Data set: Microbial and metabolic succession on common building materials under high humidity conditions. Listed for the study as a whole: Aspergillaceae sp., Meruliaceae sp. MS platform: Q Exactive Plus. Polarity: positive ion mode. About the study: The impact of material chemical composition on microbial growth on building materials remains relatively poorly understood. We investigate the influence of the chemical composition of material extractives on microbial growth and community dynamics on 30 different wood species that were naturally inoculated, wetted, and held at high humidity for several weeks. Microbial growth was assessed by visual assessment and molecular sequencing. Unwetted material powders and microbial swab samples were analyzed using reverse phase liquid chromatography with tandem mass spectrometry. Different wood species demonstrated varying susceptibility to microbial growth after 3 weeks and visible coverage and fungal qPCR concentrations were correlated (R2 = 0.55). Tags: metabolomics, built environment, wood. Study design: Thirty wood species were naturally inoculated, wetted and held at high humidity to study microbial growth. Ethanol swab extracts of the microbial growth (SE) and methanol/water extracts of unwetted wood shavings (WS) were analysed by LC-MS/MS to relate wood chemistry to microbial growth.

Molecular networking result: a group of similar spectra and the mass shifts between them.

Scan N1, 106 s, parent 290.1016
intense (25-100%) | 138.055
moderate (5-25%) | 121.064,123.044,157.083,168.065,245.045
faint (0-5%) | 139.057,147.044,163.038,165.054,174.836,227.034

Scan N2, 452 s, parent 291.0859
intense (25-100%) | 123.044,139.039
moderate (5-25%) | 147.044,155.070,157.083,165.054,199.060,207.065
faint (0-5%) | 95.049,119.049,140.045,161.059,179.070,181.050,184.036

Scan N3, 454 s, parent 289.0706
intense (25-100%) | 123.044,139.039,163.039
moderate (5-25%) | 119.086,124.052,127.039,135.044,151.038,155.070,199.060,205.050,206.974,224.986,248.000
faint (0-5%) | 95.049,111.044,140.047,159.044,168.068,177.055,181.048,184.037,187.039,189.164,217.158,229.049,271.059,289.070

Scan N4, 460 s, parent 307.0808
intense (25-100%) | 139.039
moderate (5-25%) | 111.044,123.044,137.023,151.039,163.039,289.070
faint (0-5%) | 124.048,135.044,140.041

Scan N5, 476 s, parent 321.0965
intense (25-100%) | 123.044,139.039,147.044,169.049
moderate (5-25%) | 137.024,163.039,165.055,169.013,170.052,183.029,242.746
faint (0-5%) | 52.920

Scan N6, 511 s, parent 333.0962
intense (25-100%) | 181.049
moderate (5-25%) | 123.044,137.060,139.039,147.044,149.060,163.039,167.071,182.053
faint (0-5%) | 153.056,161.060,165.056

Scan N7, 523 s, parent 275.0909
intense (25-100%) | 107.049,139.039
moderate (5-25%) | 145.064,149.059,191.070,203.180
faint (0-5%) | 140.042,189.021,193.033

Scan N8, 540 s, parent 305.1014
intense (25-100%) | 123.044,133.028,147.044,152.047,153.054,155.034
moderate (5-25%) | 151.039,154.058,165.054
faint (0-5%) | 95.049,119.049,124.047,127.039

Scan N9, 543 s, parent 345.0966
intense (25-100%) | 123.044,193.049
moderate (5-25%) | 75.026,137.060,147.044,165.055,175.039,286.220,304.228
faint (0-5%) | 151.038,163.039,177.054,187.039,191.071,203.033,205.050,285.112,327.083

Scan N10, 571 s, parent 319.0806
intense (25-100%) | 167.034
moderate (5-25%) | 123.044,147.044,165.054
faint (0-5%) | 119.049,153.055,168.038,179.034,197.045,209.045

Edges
N10 - N2: 27.995 (+CO)
N2 - N7: 15.995 (+O)
N4 - N2: 15.995 (+O)
N2 - N1: 0.984 (+O -HN)
N2 - N3: 2.015 (+H2)
N8 - N2: 14.016 (+CH2)
N6 - N10: 14.016 (+CH2)
N9 - N10: 26.016 (+C2H2)
N5 - N10: 2.016 (+H2)

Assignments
N2: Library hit: epicatechin; C15H14O6; [M+H]+; Oc1cc(O)c2c(c1)OC(c1ccc(O)c(O)c1)C(O)C2. Alternative with the same formula: 3`,4,4`,5,7-Pentahydroxyflavan (Oc1cc(O)c2c(c1)OC(c1ccc(O)c(O)c1)CC2O).
N10: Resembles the [M+H]+ spectrum of 3`,4,4`,5,7-Pentahydroxyflavan (Oc1cc(O)c2c(c1)OC(c1ccc(O)c(O)c1)CC2O, m/z 291.0863); the precursor differs by +CO. Likely C16H14O7, observed as [M+H]+. The formula is firmer than the structure.
N7: Tentative: Afzelechin (C15H14O5, [M+H]+), Oc1ccc(C2Oc3cc(O)cc(O)c3CC2O)cc1, or a close isomer.
N4: C15H15O7+; most likely C15H14O7 as [M+H]+. No structure assigned. (p = 1.00)
N1: C15H16NO5+; most likely C15H15NO5 as [M+H]+. No structure assigned. (p = 0.99)
N3: Ion formula C15H13O6+; adduct and structure open. (p = 1.00)
N8: Ion formula C16H17O6+; adduct and structure open.
N6: C17H17O7+; most likely C17H16O7 as [M+H]+. No structure assigned. Class: Flavonoids.
N9: C18H17O7+; most likely C18H16O7 as [M+H]+. No structure assigned.
N5: C16H17O7+; most likely C16H16O7 as [M+H]+. No structure assigned. (p = 0.99)
